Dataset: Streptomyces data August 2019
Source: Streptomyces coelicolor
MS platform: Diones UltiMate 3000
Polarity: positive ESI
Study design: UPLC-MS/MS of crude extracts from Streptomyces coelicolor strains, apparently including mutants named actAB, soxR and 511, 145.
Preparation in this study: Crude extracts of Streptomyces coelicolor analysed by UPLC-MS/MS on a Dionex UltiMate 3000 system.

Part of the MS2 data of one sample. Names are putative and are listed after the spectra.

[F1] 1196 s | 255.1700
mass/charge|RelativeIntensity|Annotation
130.122|1000|C7H16NO+
255.170|465|C13H23N2O3+ (precursor)
237.159|308|C13H21N2O2+
209.164|138|C12H21N2O+
70.066|125|C4H8N+
166.122|89|C10H16NO+
227.175|46|C12H23N2O2+
112.112|40|
140.106|38|
97.065|34|
166.109|21|
121.101|21|
[F2] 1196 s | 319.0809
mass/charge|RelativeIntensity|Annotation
151.038|1000|C8H7O3+
259.059|923|C14H11O5+
301.069|210|C16H13O6+
167.033|204|
191.070|132|C11H11O3+
195.028|122|C9H7O5+
127.039|91|C6H7O3+ (piece *Cc1cc(=O)cc(O)o1)
283.059|87|
193.049|80|C10H9O4+ (piece *C1(O)CC(=O)c2c(C)cc(O)cc2O1)
217.049|71|C12H9O4+
111.008|50|C5H3O3+ (piece *c1cc(=O)cc(O)o1)
153.017|46|C7H5O4+
231.064|32|
177.018|32|
125.060|29|C7H9O2+
[F3] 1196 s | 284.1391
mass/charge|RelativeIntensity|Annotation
130.065|1000|C9H8N+ indolylmethyl (quinolinium)
170.059|115|C11H8NO+
224.073|110|
284.138|97|C16H18N3O2+ (precursor)
132.080|47|C9H10N+ (piece *Cc1c[nH]c2ccccc12)
198.057|26|
115.086|25|C5H11N2O+
159.091|22|C10H11N2+ tryptophan immonium
[F4] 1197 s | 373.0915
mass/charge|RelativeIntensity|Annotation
271.059|1000|C15H11O5+
217.049|402|C12H9O4+
355.079|384|C19H15O7+
289.070|358|C15H13O6+
243.064|352|C14H11O4+
337.069|262|C19H13O6+
313.070|245|C17H13O6+
327.085|100|C18H15O6+
285.077|96|
309.072|74|
245.080|66|C14H13O4+
355.122|64|
195.842|56|
269.080|56|C16H13O4+
76.887|47|
342.315|45|
165.854|43|
91.878|43|
87.903|42|
[F5] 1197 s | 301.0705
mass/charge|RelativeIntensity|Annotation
217.049|1000|C12H9O4+
259.059|160|C14H11O5+
301.070|113|C16H13O6+ (precursor)
283.059|65|C16H11O5+
189.054|64|C11H9O3+
243.028|37|
[F6] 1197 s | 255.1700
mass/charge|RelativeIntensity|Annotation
130.122|1000|C7H16NO+
255.169|445|C13H23N2O3+ (precursor)
237.159|303|C13H21N2O2+
209.164|120|C12H21N2O+
166.122|112|C10H16NO+
70.066|104|C4H8N+
112.112|47|C7H14N+
227.174|47|C12H23N2O2+
140.107|35|
97.065|34|
166.109|25|
[F7] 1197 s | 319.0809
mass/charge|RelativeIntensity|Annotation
151.038|1000|C8H7O3+
259.059|917|C14H11O5+
167.033|238|
301.070|210|C16H13O6+
191.070|136|C11H11O3+
127.039|105|C6H7O3+ (piece *Cc1cc(=O)cc(O)o1)
283.059|102|
195.028|99|C9H7O5+
217.049|92|C12H9O4+
193.049|87|C10H9O4+ (piece *C1(O)CC(=O)c2c(C)cc(O)cc2O1)
111.008|45|C5H3O3+ (piece *c1cc(=O)cc(O)o1)
125.060|43|C7H9O2+
153.017|39|C7H5O4+
231.066|29|
235.060|29|
273.074|23|
177.018|23|
68.998|22|
[F8] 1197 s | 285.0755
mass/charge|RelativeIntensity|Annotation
201.054|1000|C12H9O3+
173.059|126|C11H9O2+
285.074|104|C16H13O5+ (precursor)
243.065|92|C14H11O4+
131.068|90|
130.065|78|
267.064|63|C16H11O4+
116.070|54|
227.033|39|
142.086|23|
70.066|20|
199.075|20|
[F9] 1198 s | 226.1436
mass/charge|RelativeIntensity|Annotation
226.143|1000|C12H20NO3+ (precursor)
208.132|446|C12H18NO2+
138.091|250|C8H12NO+
190.122|134|C12H16NO+
185.128|47|
71.050|38|C4H7O+
166.086|26|C9H12NO2+
141.091|24|C8H13O2+
180.102|21|C10H14NO2+
180.138|21|C11H18NO+
116.070|17|
193.871|14|
84.925|13|
58.974|12|
55.029|11|
[F10] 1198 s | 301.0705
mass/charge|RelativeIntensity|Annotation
217.049|1000|C12H9O4+
259.059|155|C14H11O5+
301.069|113|C16H13O6+ (precursor)
189.054|71|C11H9O3+
283.059|66|C16H11O5+
243.028|43|C13H7O5+
[F11] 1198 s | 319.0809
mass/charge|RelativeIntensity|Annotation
151.038|1000|C8H7O3+
259.059|899|C14H11O5+
167.033|212|
301.070|208|C16H13O6+
191.070|123|C11H11O3+
195.028|100|C9H7O5+
127.039|97|C6H7O3+ (piece *Cc1cc(=O)cc(O)o1)
283.059|80|
217.049|68|C12H9O4+
193.049|68|C10H9O4+ (piece *C1(O)CC(=O)c2c(C)cc(O)cc2O1)
125.059|48|C7H9O2+
111.008|48|C5H3O3+ (piece *c1cc(=O)cc(O)o1)
153.017|42|C7H5O4+
231.065|35|
177.018|32|
235.060|26|
[F12] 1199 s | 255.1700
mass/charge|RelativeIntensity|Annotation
130.122|1000|C7H16NO+
255.170|458|C13H23N2O3+ (precursor)
237.159|307|C13H21N2O2+
209.164|143|C12H21N2O+
70.066|128|C4H8N+
166.122|89|C10H16NO+
227.174|48|C12H23N2O2+
140.107|41|C8H14NO+
97.065|35|
112.112|33|
210.075|20|
[F13] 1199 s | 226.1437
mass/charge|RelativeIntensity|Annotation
226.143|1000|C12H20NO3+ (precursor)
208.133|398|C12H18NO2+
138.091|305|C8H12NO+
190.122|94|C12H16NO+
71.050|48|C4H7O+
185.129|37|
180.102|30|C10H14NO2+
180.137|29|C11H18NO+
166.085|26|C9H12NO2+
133.028|25|
190.087|20|
145.850|17|
86.097|17|C5H12N+
[F14] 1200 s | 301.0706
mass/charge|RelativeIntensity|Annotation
217.049|1000|C12H9O4+
259.059|154|C14H11O5+
301.069|122|C16H13O6+ (precursor)
189.054|77|C11H9O3+
283.059|69|C16H11O5+
243.028|37|
[F15] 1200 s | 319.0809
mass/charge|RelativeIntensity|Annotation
151.038|1000|C8H7O3+
259.059|906|C14H11O5+
167.033|246|
301.069|208|C16H13O6+
191.069|129|C11H11O3+
127.039|109|C6H7O3+ (piece *Cc1cc(=O)cc(O)o1)
193.049|92|C10H9O4+ (piece *C1(O)CC(=O)c2c(C)cc(O)cc2O1)
195.028|85|C9H7O5+
283.059|80|
217.049|64|C12H9O4+
111.008|52|C5H3O3+ (piece *c1cc(=O)cc(O)o1)
125.060|46|C7H9O2+
153.017|37|C7H5O4+
177.018|27|
273.075|27|
235.058|25|
231.064|23|
68.998|22|
[F16] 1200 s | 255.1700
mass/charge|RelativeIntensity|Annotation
130.122|1000|C7H16NO+
255.169|434|C13H23N2O3+ (precursor)
237.159|310|C13H21N2O2+
209.164|115|C12H21N2O+
70.066|104|C4H8N+
166.122|98|C10H16NO+
97.065|50|C6H9O+
227.174|44|C12H23N2O2+
112.112|42|C7H14N+
140.107|36|
121.101|27|
166.109|23|
[F17] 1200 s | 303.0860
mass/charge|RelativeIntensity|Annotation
175.075|1000|C11H11O2+
111.008|701|C5H3O3+
215.069|395|C13H11O3+
219.066|220|C12H11O4+
261.075|180|C14H13O5+
243.064|159|C14H11O4+
201.054|158|C12H9O3+
267.064|152|C16H11O4+
199.075|114|C13H11O2+
177.054|105|C10H9O3+
285.075|105|C16H13O5+
68.998|102|C3HO2+
303.085|74|C16H15O6+ (precursor)
217.085|63|C13H13O3+
187.075|48|C12H11O2+
239.069|37|
203.033|34|
193.085|27|
217.049|23|
218.052|22|
211.075|21|
173.060|21|
[F18] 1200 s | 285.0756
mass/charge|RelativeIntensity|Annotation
201.054|1000|C12H9O3+
285.074|123|C16H13O5+ (precursor)
243.065|101|C14H11O4+
173.059|97|C11H9O2+
131.068|94|
130.065|78|
267.064|63|C16H11O4+
227.033|51|C13H7O4+
116.071|49|
267.111|22|
[F19] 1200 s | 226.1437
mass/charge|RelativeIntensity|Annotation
226.143|1000|C12H20NO3+ (precursor)
208.133|390|C12H18NO2+
138.091|314|C8H12NO+
190.122|104|C12H16NO+
71.050|34|C4H7O+
185.128|32|
166.086|31|C9H12NO2+
136.076|29|C8H10NO+
184.097|26|C9H14NO3+
86.097|23|C5H12N+
162.128|22|C11H16N+
156.102|21|C8H14NO2+
180.138|20|C11H18NO+
133.028|20|
150.920|19|
180.103|16|
208.097|16|
[F20] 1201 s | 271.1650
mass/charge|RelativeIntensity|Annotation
116.071|1000|C5H10NO2+
128.107|276|C7H14NO+
70.066|140|C4H8N+
86.097|112|C5H12N+
257.091|86|
253.096|43|
158.117|35|
229.096|31|
211.086|28|
140.070|27|
[F21] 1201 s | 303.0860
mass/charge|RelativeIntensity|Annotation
175.075|1000|C11H11O2+
111.008|649|C5H3O3+
215.069|389|C13H11O3+
219.065|224|C12H11O4+
261.075|182|C14H13O5+
201.054|168|C12H9O3+
267.064|148|C16H11O4+
243.064|139|C14H11O4+
285.075|118|C16H13O5+
199.075|115|C13H11O2+
68.998|82|C3HO2+
177.054|79|C10H9O3+
303.084|75|C16H15O6+ (precursor)
187.075|52|C12H11O2+
217.085|52|C13H13O3+
203.033|33|
193.085|27|
241.084|27|
239.070|25|
245.043|23|
[F22] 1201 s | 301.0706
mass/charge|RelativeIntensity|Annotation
217.049|1000|C12H9O4+
259.059|151|C14H11O5+
301.070|112|C16H13O6+ (precursor)
189.054|70|C11H9O3+
283.059|64|C16H11O5+
243.028|32|

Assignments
F1 (255.1700): Likely formula C13H22N2O3 ([M+H]+, ion C13H23N2O3+).
F2 (319.0809): Level 2: Octoketide 4b | C16H14O7 | [M+H]+ | Cc1cc(O)cc2c1C(=O)CC(O)(Cc1cc(=O)cc(O)o1)O2 A positional isomer or stereoisomer could give the same spectrum.
F3 (284.1391): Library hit: cyclo(L-Trp-L-Pro); C16H17N3O2; [M+H]+; O=C1NC(Cc2c[nH]c3ccccc23)C(=O)N2CCCC12.
F4 (373.0915): Ion formula C19H17O8+; adduct and structure open.
F5 (301.0705): Ion formula C16H13O6+; adduct and structure open.
F6 (255.1700): Likely formula C13H22N2O3 ([M+H]+, ion C13H23N2O3+).
F7 (319.0809): C16H14O7, seen as [M+H]+. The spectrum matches Octoketide 4b, Cc1cc(O)cc2c1C(=O)CC(O)(Cc1cc(=O)cc(O)o1)O2 (MSI level 2).
F8 (285.0755): Likely formula C16H12O5 ([M+H]+, ion C16H13O5+).
Chance of each structure for C16H12O5 [M+H]+: 5-[(4-hydroxy-6-oxopyran-2-yl)methyl]-2-methylchromen-4-one, Cc1cc(=O)c2c(Cc3cc(O)cc(=O)o3)cccc2o1 (0.20); Dehydromutactin, Cc1cc(O)c2c(O)cccc2c1-c1cc(O)cc(=O)o1 (0.12); not listed (0.68)
F9 (226.1436): Likely formula C12H19NO3 ([M+H]+, ion C12H20NO3+).
F10 (301.0705): Ion formula C16H13O6+; adduct and structure open.
F11 (319.0809): Neutral formula C16H14O7 ([M+H]+); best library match Octoketide 4b, SMILES Cc1cc(O)cc2c1C(=O)CC(O)(Cc1cc(=O)cc(O)o1)O2.
F12 (255.1700): Likely formula C13H22N2O3 ([M+H]+, ion C13H23N2O3+).
F13 (226.1437): Likely formula C12H19NO3 ([M+H]+, ion C12H20NO3+).
F14 (301.0706): Ion formula C16H13O6+; adduct and structure open.
F15 (319.0809): Putatively Octoketide 4b (C16H14O7, [M+H]+): Cc1cc(O)cc2c1C(=O)CC(O)(Cc1cc(=O)cc(O)o1)O2
F16 (255.1700): Likely formula C13H22N2O3 ([M+H]+, ion C13H23N2O3+). Likely class: Carboxylic acids and derivatives.
F17 (303.0860): Likely formula C16H14O6 ([M+H]+, ion C16H15O6+).
Chance of each structure for C16H14O6 [M+H]+: CC1(O)CC(=O)c2c(Cc3cc(O)cc(=O)o3)cccc2O1 (0.26); Mutactin, Cc1cc(O)c2c(c1-c1cc(=O)cc(O)o1)CC(O)CC2=O (0.11); CC1(O)CC(=O)c2c(O)cccc2C1c1cc(O)cc(=O)o1 (0.11); not listed (0.52)
F18 (285.0756): Likely formula C16H12O5 ([M+H]+, ion C16H13O5+).
Chance of each structure for C16H12O5 [M+H]+: 5-[(4-hydroxy-6-oxopyran-2-yl)methyl]-2-methylchromen-4-one, Cc1cc(=O)c2c(Cc3cc(O)cc(=O)o3)cccc2o1 (0.36); Dehydromutactin, Cc1cc(O)c2c(O)cccc2c1-c1cc(O)cc(=O)o1 (0.12); not listed (0.52)
F19 (226.1437): Likely formula C12H19NO3 ([M+H]+, ion C12H20NO3+).
F20 (271.1650): Likely formula C13H22N2O4 ([M+H]+, ion C13H23N2O4+).
Chance of each structure for C13H22N2O4 [M+H]+: CC(=O)NC(CC(C)C)C(=O)N1CCCC1C(=O)O (0.10); CCC(C)C(NC(C)=O)C(=O)N1CCCC1C(=O)O (in silico) (0.07); not listed (0.83)
F21 (303.0860): Likely formula C16H14O6 ([M+H]+, ion C16H15O6+).
Chance of each structure for C16H14O6 [M+H]+: CC1(O)CC(=O)c2c(Cc3cc(O)cc(=O)o3)cccc2O1 (0.26); Mutactin, Cc1cc(O)c2c(c1-c1cc(=O)cc(O)o1)CC(O)CC2=O (0.11); CC1(O)CC(=O)c2c(O)cccc2C1c1cc(O)cc(=O)o1 (0.11); not listed (0.52)
F22 (301.0706): Ion formula C16H13O6+; adduct and structure open.
